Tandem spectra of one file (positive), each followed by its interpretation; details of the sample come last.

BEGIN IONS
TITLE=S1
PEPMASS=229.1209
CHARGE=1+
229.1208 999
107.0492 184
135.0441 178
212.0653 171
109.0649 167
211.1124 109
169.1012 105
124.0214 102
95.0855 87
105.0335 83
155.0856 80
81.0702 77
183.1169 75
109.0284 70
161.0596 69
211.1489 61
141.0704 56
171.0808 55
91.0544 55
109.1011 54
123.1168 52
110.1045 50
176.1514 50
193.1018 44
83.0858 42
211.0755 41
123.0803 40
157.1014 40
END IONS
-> The ion is C13H18NaO2+. Another ion of the same compound would help confirm this. Estimated probability 0.97. Elutes at 4.1 min.
Fragment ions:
m/z 229.1208 C13H18NaO2+ (precursor)
m/z 169.1012 C13H13+
m/z 157.1014 C12H13+
m/z 155.0856 C12H11+
m/z 141.0704 C11H9+
m/z 135.0441 C8H7O2+
m/z 123.1168 C9H15+
m/z 123.0803 C8H11O+
m/z 109.1011 C8H13+
m/z 109.0649 C7H9O+
m/z 109.0284 C6H5O2+
m/z 107.0492 C7H7O+
m/z 105.0335 C7H5O+
m/z 95.0855 C7H11+
m/z 91.0544 C7H7+
m/z 83.0858 C6H11+
m/z 81.0702 C6H9+

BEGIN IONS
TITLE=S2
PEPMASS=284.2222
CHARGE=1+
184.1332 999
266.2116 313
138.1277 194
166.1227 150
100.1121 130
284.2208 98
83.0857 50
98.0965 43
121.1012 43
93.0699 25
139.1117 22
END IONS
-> C16H30NO3+; most likely C16H29NO3 as [M+H]+. No structure assigned. Likely class: Fatty Acyls. Estimated probability 0.97. Elutes at 4.1 min.
Possible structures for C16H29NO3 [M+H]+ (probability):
O=C(O)CCCCCCCCC(=O)NC1CCCCC1 (in silico) (0.19)
none of these (0.81)
Fragment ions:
m/z 284.2208 C16H30NO3+ (precursor)
m/z 266.2116 C16H28NO2+
m/z 184.1332 C10H18NO2+
m/z 166.1227 C10H16NO+
m/z 138.1277 C9H16N+
m/z 121.1012 C9H13+
m/z 100.1121 C6H14N+
m/z 98.0965 C6H12N+
m/z 83.0857 C6H11+

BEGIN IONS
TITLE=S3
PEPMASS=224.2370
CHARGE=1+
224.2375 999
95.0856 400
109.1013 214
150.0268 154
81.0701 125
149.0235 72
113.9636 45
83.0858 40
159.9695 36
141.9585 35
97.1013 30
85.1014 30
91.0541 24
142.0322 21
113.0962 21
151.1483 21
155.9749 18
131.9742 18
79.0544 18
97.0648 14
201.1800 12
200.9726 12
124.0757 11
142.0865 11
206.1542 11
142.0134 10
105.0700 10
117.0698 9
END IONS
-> The ion is C15H30N+. Estimated probability 1.00. Elutes at 4.0 min.
Fragment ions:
m/z 224.2375 C15H30N+ (precursor)
m/z 151.1483 C11H19+
m/z 109.1013 C8H13+
m/z 97.1013 C7H13+
m/z 95.0856 C7H11+
m/z 85.1014 C6H13+
m/z 83.0858 C6H11+
m/z 81.0701 C6H9+
m/z 79.0544 C6H7+

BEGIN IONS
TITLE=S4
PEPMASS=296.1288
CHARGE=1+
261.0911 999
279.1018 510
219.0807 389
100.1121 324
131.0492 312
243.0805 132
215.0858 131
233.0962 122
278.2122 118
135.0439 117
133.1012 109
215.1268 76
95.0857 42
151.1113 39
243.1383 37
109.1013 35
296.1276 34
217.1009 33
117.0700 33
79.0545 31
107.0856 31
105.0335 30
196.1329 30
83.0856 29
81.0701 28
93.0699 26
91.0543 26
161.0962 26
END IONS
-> C18H18NO3+; most likely C18H14O3 as [M+NH4]+. No structure assigned. Estimated probability 0.94. Elutes at 4.1 min.
Fragment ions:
m/z 296.1276 C18H18NO3+ (precursor)
m/z 279.1018 C18H15O3+
m/z 261.0911 C18H13O2+
m/z 243.0805 C18H11O+
m/z 233.0962 C17H13O+
m/z 219.0807 C16H11O+
m/z 215.0858 C17H11+
m/z 135.0439 C8H7O2+
m/z 133.1012 C10H13+
m/z 131.0492 C9H7O+
m/z 95.0857 C7H11+

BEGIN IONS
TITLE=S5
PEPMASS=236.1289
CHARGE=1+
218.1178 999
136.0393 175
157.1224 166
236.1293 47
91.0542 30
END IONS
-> Best ion formula, uncertain: C13H18NO3+. Estimated probability 0.65. Elutes at 3.9 min.
Fragment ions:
m/z 236.1293 C13H18NO3+ (precursor)
m/z 218.1178 C13H16NO2+
m/z 136.0393 C7H6NO2+

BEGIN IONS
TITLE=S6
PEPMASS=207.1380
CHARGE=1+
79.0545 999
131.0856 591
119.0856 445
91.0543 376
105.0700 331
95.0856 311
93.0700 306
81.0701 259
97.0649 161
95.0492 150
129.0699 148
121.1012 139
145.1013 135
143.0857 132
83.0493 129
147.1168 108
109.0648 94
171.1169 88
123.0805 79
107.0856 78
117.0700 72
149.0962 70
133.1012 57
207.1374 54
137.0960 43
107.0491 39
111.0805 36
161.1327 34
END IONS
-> The ion is C13H19O2+. Estimated probability 1.00. Elutes at 4.1 min.
Fragment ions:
m/z 207.1374 C13H19O2+ (precursor)
m/z 171.1169 C13H15+
m/z 149.0962 C10H13O+
m/z 147.1168 C11H15+
m/z 145.1013 C11H13+
m/z 143.0857 C11H11+
m/z 137.0960 C9H13O+
m/z 133.1012 C10H13+
m/z 131.0856 C10H11+
m/z 129.0699 C10H9+
m/z 123.0805 C8H11O+
m/z 121.1012 C9H13+
m/z 119.0856 C9H11+
m/z 117.0700 C9H9+
m/z 109.0648 C7H9O+
m/z 107.0856 C8H11+
m/z 105.0700 C8H9+
m/z 97.0649 C6H9O+
m/z 95.0856 C7H11+
m/z 95.0492 C6H7O+
m/z 93.0700 C7H9+
m/z 91.0543 C7H7+
m/z 83.0493 C5H7O+
m/z 81.0701 C6H9+
m/z 79.0545 C6H7+

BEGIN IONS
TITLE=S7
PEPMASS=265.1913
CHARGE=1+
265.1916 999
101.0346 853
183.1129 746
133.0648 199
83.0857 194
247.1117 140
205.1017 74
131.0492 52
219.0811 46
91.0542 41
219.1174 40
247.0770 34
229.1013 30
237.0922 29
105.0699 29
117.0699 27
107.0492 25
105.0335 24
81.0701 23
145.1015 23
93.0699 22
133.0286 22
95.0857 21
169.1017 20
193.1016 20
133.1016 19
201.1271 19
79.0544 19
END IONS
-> The ion is C15H25N2O2+. Estimated probability 0.97. Elutes at 4.0 min.
Fragment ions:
m/z 265.1916 C15H25N2O2+ (precursor)
m/z 183.1129 C9H15N2O2+
m/z 133.0648 C9H9O+
m/z 131.0492 C9H7O+
m/z 101.0346 C3H5N2O2+
m/z 91.0542 C7H7+
m/z 83.0857 C6H11+

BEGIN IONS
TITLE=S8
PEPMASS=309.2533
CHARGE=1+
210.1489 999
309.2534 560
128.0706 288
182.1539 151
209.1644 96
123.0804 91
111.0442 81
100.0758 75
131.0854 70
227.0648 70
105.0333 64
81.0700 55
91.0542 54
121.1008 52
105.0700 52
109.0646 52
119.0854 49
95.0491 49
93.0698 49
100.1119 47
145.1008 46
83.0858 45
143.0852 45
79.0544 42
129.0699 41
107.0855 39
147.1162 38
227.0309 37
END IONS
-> C18H33N2O2+; most likely C18H32N2O2 as [M+H]+. No structure assigned. Estimated probability 0.92. Elutes at 3.9 min.
Possible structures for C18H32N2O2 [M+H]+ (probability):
N,N'-dicyclohexylhexanediamide, O=C(CCCCC(=O)NC1CCCCC1)NC1CCCCC1 (0.48)
N,N'-bis[(E)-hex-1-enyl]hexanediamide, CCCCC=CNC(=O)CCCCC(=O)NC=CCCCC (0.03)
none of these (0.49)
Fragment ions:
m/z 309.2534 C18H33N2O2+ (precursor)
m/z 210.1489 C12H20NO2+
m/z 209.1644 C12H21N2O+
m/z 182.1539 C11H20NO+
m/z 145.1008 C11H13+
m/z 143.0852 C11H11+
m/z 131.0854 C10H11+
m/z 129.0699 C10H9+
m/z 128.0706 C6H10NO2+
m/z 123.0804 C8H11O+
m/z 121.1008 C9H13+
m/z 119.0854 C9H11+
m/z 111.0442 C6H7O2+
m/z 109.0646 C7H9O+
m/z 105.0700 C8H9+
m/z 105.0333 C7H5O+
m/z 100.1119 C6H14N+
m/z 100.0758 C5H10NO+
m/z 95.0491 C6H7O+
m/z 93.0698 C7H9+
m/z 91.0542 C7H7+
m/z 83.0858 C6H11+
m/z 81.0700 C6H9+
m/z 79.0544 C6H7+

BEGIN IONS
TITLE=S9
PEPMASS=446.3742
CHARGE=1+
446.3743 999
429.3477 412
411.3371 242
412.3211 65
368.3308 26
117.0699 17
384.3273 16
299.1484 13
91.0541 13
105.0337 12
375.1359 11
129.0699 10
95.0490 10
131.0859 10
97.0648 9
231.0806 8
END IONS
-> The ion is C27H48N3O2+. Estimated probability 0.99. Elutes at 4.0 min.
Fragment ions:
m/z 446.3743 C27H48N3O2+ (precursor)
m/z 429.3477 C27H45N2O2+
m/z 411.3371 C27H43N2O+
m/z 117.0699 C9H9+

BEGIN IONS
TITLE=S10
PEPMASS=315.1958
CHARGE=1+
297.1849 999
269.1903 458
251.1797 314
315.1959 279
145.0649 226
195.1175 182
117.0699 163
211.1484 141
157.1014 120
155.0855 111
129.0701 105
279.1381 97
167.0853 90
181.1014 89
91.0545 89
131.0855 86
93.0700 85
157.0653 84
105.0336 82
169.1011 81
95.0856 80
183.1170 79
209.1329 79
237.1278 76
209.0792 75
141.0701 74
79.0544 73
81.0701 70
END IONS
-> The ion is C20H27O3+. Estimated probability 1.00. Elutes at 3.9 min.
Fragment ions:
m/z 315.1959 C20H27O3+ (precursor)
m/z 297.1849 C20H25O2+
m/z 269.1903 C19H25O+
m/z 251.1797 C19H23+
m/z 237.1278 C17H17O+
m/z 211.1484 C16H19+
m/z 209.1329 C16H17+
m/z 195.1175 C15H15+
m/z 183.1170 C14H15+
m/z 181.1014 C14H13+
m/z 169.1011 C13H13+
m/z 167.0853 C13H11+
m/z 157.1014 C12H13+
m/z 157.0653 C11H9O+
m/z 155.0855 C12H11+
m/z 145.0649 C10H9O+
m/z 141.0701 C11H9+
m/z 131.0855 C10H11+
m/z 129.0701 C10H9+
m/z 117.0699 C9H9+
m/z 105.0336 C7H5O+
m/z 95.0856 C7H11+
m/z 93.0700 C7H9+
m/z 91.0545 C7H7+
m/z 81.0701 C6H9+
m/z 79.0544 C6H7+

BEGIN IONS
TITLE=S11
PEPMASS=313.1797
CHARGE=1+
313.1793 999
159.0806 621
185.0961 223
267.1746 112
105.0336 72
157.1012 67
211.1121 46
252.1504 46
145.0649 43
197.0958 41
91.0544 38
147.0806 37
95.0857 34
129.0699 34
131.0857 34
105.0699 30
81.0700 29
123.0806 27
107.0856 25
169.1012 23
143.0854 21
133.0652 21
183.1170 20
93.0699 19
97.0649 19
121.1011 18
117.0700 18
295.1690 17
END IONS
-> The ion is C20H25O3+. Estimated probability 1.00. Elutes at 4.0 min.
Fragment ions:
m/z 313.1793 C20H25O3+ (precursor)
m/z 267.1746 C19H23O+
m/z 211.1121 C15H15O+
m/z 197.0958 C14H13O+
m/z 185.0961 C13H13O+
m/z 159.0806 C11H11O+
m/z 157.1012 C12H13+
m/z 147.0806 C10H11O+
m/z 145.0649 C10H9O+
m/z 131.0857 C10H11+
m/z 129.0699 C10H9+
m/z 123.0806 C8H11O+
m/z 107.0856 C8H11+
m/z 105.0699 C8H9+
m/z 105.0336 C7H5O+
m/z 95.0857 C7H11+
m/z 91.0544 C7H7+
m/z 81.0700 C6H9+

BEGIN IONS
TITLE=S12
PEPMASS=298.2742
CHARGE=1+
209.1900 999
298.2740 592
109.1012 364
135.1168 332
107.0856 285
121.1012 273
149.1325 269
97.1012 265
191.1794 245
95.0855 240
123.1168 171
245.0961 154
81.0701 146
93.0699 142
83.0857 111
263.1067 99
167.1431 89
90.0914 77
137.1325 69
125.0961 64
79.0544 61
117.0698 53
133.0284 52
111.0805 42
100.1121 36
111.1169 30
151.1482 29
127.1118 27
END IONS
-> The ion is C18H36NO2+. Estimated probability 0.91. Elutes at 3.9 min.
Fragment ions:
m/z 298.2740 C18H36NO2+ (precursor)
m/z 209.1900 C14H25O+
m/z 167.1431 C11H19O+
m/z 149.1325 C11H17+
m/z 137.1325 C10H17+
m/z 135.1168 C10H15+
m/z 125.0961 C8H13O+
m/z 123.1168 C9H15+
m/z 121.1012 C9H13+
m/z 117.0698 C9H9+
m/z 111.0805 C7H11O+
m/z 109.1012 C8H13+
m/z 107.0856 C8H11+
m/z 97.1012 C7H13+
m/z 95.0855 C7H11+
m/z 93.0699 C7H9+
m/z 90.0914 C4H12NO+
m/z 83.0857 C6H11+
m/z 81.0701 C6H9+
m/z 79.0544 C6H7+

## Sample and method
Source: Marinobacter
Mass spectrometer: Q Exactive
Preparation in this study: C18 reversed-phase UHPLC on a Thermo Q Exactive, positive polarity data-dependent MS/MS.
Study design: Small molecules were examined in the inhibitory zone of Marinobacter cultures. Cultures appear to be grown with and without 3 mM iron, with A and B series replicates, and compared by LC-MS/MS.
Project: Bacterial inhibitory zone exp 20190118
Tags: bacteria
